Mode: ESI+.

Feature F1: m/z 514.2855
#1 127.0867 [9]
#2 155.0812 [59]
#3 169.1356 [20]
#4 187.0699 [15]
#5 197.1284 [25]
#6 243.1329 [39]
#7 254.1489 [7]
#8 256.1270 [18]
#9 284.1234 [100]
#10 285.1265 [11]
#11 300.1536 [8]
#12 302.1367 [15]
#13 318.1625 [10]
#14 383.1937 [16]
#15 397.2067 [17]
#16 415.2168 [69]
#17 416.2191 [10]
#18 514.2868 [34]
C23H40N5O8+; most likely C23H39N5O8 as [M+H]+. No structure assigned. tR 162 s.
Assigned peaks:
514.2868 C23H40N5O8+ (precursor)
415.2168 C18H31N4O7+
397.2067 C18H29N4O6+
318.1625 C8H24N5O8+
302.1367 C14H22O7+•
300.1536 C13H22N3O5+
284.1234 C12H18N3O5+
254.1489 C12H20N3O3+
243.1329 C11H19N2O4+
197.1284 C10H17N2O2+
187.0699 C5H9N5O3+•
155.0812 C7H11N2O2+
127.0867 C6H11N2O+

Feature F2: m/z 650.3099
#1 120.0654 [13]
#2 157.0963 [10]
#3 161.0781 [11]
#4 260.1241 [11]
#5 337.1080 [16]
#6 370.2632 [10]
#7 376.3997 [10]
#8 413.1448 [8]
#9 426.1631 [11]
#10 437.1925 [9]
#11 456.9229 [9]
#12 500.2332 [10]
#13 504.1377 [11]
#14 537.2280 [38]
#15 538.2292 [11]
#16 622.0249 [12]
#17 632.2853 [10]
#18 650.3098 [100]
C27H45N7NaO10+; most likely C27H45N7O10 as [M+Na]+. No structure assigned. Another ion of the same compound would help confirm this. tR 173 s.
Assigned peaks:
650.3098 C27H45N7NaO10+ (precursor)
413.1448 C19H25O10+
157.0963 C7H13N2O2+
120.0654 C4H10NO3+

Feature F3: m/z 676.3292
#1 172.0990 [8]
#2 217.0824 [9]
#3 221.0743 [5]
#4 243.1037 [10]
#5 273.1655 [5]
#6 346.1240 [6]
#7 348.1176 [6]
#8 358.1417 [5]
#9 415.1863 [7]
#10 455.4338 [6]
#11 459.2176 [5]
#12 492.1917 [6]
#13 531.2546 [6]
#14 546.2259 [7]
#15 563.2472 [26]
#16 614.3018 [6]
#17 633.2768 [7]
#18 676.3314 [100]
Unassigned. tR 180 s.

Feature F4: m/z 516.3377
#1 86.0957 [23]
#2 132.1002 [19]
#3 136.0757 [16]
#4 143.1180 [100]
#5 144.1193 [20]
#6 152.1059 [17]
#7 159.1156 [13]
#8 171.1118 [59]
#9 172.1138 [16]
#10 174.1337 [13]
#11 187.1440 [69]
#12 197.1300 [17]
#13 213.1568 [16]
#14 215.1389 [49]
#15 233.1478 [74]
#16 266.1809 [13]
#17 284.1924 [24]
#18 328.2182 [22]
C24H46N5O7+; most likely C24H45N5O7 as [M+H]+. No structure assigned. tR 209 s.
Assigned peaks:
328.2182 C11H30N5O6+
284.1924 C9H26N5O5+
266.1809 C9H24N5O4+
215.1389 C10H19N2O3+
187.1440 C9H19N2O2+
174.1337 C6H16N5O+
171.1118 C8H15N2O2+
159.1156 C12H15+
152.1059 C9H14NO+
143.1180 C7H15N2O+
136.0757 C8H10NO+
86.0957 C5H12N+

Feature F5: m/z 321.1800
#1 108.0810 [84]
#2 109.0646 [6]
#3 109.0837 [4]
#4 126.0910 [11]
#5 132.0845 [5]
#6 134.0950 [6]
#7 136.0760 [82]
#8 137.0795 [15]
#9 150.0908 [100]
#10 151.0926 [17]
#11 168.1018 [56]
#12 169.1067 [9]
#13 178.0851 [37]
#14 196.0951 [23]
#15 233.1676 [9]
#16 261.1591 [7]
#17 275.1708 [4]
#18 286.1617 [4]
C17H25N2O4+; most likely C17H24N2O4 as [M+H]+. No structure assigned. tR 237 s.
Assigned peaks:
261.1591 C15H21N2O2+
178.0851 C10H12NO2+
168.1018 C9H14NO2+
150.0908 C9H12NO+
136.0760 C8H10NO+
126.0910 C7H12NO+
109.0646 C7H9O+
108.0810 C7H10N+

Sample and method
Species: Mus musculus
Mass spectrometer: impact
Health: healthy
Extract: methanol-water (1:1)
Material: caecum tissue
Method: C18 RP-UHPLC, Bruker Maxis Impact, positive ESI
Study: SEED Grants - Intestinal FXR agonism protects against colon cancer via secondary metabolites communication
